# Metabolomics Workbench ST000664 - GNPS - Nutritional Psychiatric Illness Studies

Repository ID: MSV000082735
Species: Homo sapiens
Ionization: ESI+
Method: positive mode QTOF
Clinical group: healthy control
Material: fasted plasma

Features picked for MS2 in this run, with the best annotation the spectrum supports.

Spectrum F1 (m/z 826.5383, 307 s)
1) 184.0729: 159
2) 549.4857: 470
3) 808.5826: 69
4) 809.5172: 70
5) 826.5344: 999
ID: The ion is best explained as C41H81NO13P+.
Fragment ions: 809.5172 C41H78O13P+ (NH3 lost); 549.4857 C35H65O4+; 184.0729 C5H15NO4P+

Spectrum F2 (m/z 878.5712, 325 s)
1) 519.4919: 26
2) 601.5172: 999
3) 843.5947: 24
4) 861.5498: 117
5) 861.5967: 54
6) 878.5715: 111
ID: Fragments are those of a phosphatidylinositol. Mass fits PI 36:3, C45H81O13P, as [M+NH4]+.
Fragment ions: 878.5715 C45H85NO13P+ (precursor); 861.5498 C45H82O13P+ (NH3 lost); 601.5172 C39H69O4+

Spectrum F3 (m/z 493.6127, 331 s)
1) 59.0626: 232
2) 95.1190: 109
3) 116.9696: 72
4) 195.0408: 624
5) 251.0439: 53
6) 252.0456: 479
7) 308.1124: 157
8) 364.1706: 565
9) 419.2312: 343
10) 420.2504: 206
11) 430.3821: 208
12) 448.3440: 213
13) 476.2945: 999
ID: Unknown.

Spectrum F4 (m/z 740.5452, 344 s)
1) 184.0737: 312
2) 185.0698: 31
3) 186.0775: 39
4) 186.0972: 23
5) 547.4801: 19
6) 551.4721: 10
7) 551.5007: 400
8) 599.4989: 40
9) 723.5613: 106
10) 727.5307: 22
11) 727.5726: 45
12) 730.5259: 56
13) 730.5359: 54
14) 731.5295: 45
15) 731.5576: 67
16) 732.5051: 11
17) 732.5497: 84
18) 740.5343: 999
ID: Formula only (level 4): ion C38H79NO10P+; adduct uncertain.
Fragment ions: 551.5007 C35H67O4+ (C3H12NO6P lost); 184.0737 C5H15NO4P+

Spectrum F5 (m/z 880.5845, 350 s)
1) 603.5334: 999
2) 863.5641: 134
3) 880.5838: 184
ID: Ion C45H87NO13P+, likely [M+NH4]+ of C45H83O13P; structure open. Likely class: Glycerophospholipids. Confidence 1.00.
Fragment ions: 880.5838 C45H87NO13P+ (precursor); 863.5641 C45H84O13P+ (NH3 lost); 603.5334 C39H71O4+

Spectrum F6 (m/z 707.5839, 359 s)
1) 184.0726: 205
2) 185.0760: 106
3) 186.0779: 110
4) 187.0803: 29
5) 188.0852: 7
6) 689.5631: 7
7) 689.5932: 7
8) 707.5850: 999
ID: No confident match or formula.

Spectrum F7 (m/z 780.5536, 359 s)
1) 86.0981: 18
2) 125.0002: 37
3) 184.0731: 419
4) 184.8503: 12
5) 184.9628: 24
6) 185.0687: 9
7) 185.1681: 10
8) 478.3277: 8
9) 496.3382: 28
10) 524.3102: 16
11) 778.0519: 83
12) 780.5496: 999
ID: [M+H]+ of PC 36:5, C44H78NO8P (rule-based lipid annotation).
Fragment ions: 780.5496 C44H79NO8P+ (precursor); 496.3382 C24H51NO7P+; 184.0731 C5H15NO4P+; 125.0002 C2H6O4P+

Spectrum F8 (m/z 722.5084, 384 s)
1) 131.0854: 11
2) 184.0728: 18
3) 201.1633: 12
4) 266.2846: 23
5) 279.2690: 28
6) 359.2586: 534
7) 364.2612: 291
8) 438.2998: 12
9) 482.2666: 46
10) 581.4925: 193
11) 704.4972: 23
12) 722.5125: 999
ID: Ion C41H73NO7P+, likely [M+H]+ of C41H72NO7P; structure open. Likely class: Glycerophospholipids. Confidence 1.00.
Fragment ions: 722.5125 C41H73NO7P+ (precursor); 704.4972 C41H71NO6P+ (H2O lost); 581.4925 C39H65O3+ (C2H8NO4P lost); 482.2666 C25H41NO6P+; 364.2612 C18H39NO4P+; 359.2586 C23H35O3+; 279.2690 C19H35O+; 266.2846 C18H36N+

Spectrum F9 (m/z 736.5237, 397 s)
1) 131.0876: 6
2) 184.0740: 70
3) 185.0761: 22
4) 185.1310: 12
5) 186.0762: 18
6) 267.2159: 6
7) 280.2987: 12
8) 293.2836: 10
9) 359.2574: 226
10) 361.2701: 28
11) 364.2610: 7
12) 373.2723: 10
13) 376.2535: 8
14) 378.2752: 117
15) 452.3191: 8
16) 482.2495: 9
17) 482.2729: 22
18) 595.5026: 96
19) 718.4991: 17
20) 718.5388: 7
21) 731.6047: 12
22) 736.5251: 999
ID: The ion is C42H75NO7P+. Likely class: Glycerophospholipids. Confidence 0.92.
Fragment ions: 736.5251 C42H75NO7P+ (precursor); 378.2752 C19H41NO4P+; 373.2723 C24H37O3+; 359.2574 C23H35O3+; 293.2836 C20H37O+; 280.2987 C19H38N+; 184.0740 C5H15NO4P+

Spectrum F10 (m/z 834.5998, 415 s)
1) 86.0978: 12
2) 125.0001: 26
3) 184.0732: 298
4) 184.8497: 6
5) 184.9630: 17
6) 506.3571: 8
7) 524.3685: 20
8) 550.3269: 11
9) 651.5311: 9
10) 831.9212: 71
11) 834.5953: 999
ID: [M+H]+ of PC 40:6, C48H84NO8P (rule-based lipid annotation).
Fragment ions: 834.5953 C48H85NO8P+ (precursor); 524.3685 C26H55NO7P+; 184.0732 C5H15NO4P+; 125.0001 C2H6O4P+

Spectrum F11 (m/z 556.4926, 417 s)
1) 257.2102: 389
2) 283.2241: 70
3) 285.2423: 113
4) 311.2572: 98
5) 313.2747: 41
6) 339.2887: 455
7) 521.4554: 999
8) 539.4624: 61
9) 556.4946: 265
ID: Fragments are those of a diacylglycerol. Mass fits DG 12:0_18:1, C33H62O5, as [M+NH4]+.
Fragment ions: 556.4946 C33H66NO5+ (precursor); 521.4554 C33H61O4+ (H2O + NH3 lost); 339.2887 C21H39O3+; 313.2747 C19H37O3+; 311.2572 C19H35O3+; 285.2423 C17H33O3+; 257.2102 C15H29O3+

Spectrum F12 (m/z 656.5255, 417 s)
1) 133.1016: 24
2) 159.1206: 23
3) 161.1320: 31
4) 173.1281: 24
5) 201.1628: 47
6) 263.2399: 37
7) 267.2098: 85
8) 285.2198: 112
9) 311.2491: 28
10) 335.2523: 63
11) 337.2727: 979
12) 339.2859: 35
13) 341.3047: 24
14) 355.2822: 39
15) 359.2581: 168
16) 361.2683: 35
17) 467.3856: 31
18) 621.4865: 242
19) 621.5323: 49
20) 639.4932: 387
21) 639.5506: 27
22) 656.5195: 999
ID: Fragments are those of a diacylglycerol. Mass fits DG 18:2_20:5, C41H66O5, as [M+NH4]+.
Fragment ions: 656.5195 C41H70NO5+ (precursor); 621.4865 C41H65O4+ (H2O + NH3 lost); 359.2581 C23H35O3+; 355.2822 C21H39O4+; 337.2727 C21H37O3+; 285.2198 C20H29O+; 267.2098 C20H27+; 201.1628 C15H21+

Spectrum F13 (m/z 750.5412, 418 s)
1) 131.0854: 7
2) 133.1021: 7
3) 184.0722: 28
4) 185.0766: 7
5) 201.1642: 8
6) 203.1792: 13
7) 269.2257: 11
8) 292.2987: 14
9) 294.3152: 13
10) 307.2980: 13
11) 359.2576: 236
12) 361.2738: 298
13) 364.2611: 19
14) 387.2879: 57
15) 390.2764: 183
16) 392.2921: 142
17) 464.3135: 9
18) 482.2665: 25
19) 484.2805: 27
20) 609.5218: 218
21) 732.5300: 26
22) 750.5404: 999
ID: The ion is C43H77NO7P+. Likely class: Glycerophospholipids. Confidence 1.00.
Fragment ions: 750.5404 C43H77NO7P+ (precursor); 732.5300 C43H75NO6P+ (H2O lost); 484.2805 C25H43NO6P+; 482.2665 C25H41NO6P+; 392.2921 C20H43NO4P+; 390.2764 C20H41NO4P+; 387.2879 C25H39O3+; 364.2611 C18H39NO4P+; 361.2738 C23H37O3+; 359.2576 C23H35O3+; 307.2980 C21H39O+; 294.3152 C20H40N+; 292.2987 C20H38N+; 203.1792 C15H23+

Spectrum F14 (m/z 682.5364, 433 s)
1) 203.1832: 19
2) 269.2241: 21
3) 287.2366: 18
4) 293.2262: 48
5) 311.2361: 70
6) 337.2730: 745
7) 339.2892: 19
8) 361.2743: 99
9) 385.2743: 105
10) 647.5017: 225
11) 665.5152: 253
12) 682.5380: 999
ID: [M+NH4]+ of DG 40:8, C43H68O5 (rule-based lipid annotation).
Fragment ions: 682.5380 C43H72NO5+ (precursor); 665.5152 C43H69O5+ (NH3 lost); 647.5017 C43H67O4+ (H2O + NH3 lost); 385.2743 C25H37O3+; 361.2743 C23H37O3+; 337.2730 C21H37O3+; 311.2361 C22H31O+; 293.2262 C22H29+

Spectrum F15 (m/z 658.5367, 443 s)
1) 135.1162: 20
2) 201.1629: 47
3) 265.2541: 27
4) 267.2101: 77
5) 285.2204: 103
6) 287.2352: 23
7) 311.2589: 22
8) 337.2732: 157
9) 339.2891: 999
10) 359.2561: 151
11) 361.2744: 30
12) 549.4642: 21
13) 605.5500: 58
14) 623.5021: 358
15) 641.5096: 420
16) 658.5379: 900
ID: diacylglycerol; DG 18:1_20:5; C41H68O5; [M+NH4]+. Chain lengths come from the fragments; sn-positions and double-bond positions are open.
Fragment ions: 658.5379 C41H72NO5+ (precursor); 623.5021 C41H67O4+ (H2O + NH3 lost); 359.2561 C23H35O3+; 339.2891 C21H39O3+; 337.2732 C21H37O3+; 285.2204 C20H29O+; 267.2101 C20H27+; 201.1629 C15H21+

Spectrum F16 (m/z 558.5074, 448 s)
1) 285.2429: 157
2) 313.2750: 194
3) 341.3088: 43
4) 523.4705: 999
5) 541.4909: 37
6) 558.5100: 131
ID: Tentative composition C33H68NO5+.
Fragment ions: 558.5100 C33H68NO5+ (precursor); 523.4705 C33H63O4+ (H2O + NH3 lost); 313.2750 C19H37O3+; 285.2429 C17H33O3+

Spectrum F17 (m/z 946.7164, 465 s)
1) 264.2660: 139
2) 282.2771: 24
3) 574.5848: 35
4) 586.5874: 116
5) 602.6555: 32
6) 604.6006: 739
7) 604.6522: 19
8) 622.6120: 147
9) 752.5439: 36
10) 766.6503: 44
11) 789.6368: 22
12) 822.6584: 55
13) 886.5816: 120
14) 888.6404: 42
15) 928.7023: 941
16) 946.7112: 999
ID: C52H99NO13, [M+H]+: Hex2Cer 40:1;O2 or an isomer (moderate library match). Only the total of carbons and double bonds is known. (dihexosylceramide).
Fragment ions: 946.7112 C52H100NO13+ (precursor); 622.6120 C40H80NO3+; 604.6006 C40H78NO2+

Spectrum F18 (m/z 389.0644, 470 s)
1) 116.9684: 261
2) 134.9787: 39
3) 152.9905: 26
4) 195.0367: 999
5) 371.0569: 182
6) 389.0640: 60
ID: No confident match or formula.

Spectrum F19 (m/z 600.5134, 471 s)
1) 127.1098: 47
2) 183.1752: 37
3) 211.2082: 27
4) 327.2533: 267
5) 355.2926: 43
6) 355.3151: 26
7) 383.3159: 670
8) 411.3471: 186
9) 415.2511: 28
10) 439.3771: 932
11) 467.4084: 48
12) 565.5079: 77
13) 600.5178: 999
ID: Ion C35H70NO6+, likely [M+NH4]+ of C35H66O6; structure open. Likely class: Glycerolipids. Confidence 0.97.
Fragment ions: 600.5178 C35H70NO6+ (precursor); 467.4084 C29H55O4+ (C6H15NO2 lost); 439.3771 C27H51O4+ (C8H19NO2 lost); 411.3471 C25H47O4+ (C10H23NO2 lost); 383.3159 C23H43O4+; 327.2533 C19H35O4+; 183.1752 C12H23O+

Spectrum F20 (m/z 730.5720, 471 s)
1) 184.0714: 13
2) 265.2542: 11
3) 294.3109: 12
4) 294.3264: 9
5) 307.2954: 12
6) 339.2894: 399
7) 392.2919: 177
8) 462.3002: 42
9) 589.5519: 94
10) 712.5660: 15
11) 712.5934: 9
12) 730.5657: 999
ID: C41H80NO7P, [M+H]+: PE O-36:2 or an isomer (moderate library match). Belongs to ether phosphatidylethanolamine.
Fragment ions: 712.5660 C41H79NO6P+ (H2O lost); 462.3002 C23H45NO6P+; 392.2919 C20H43NO4P+; 339.2894 C21H39O3+; 265.2542 C18H33O+
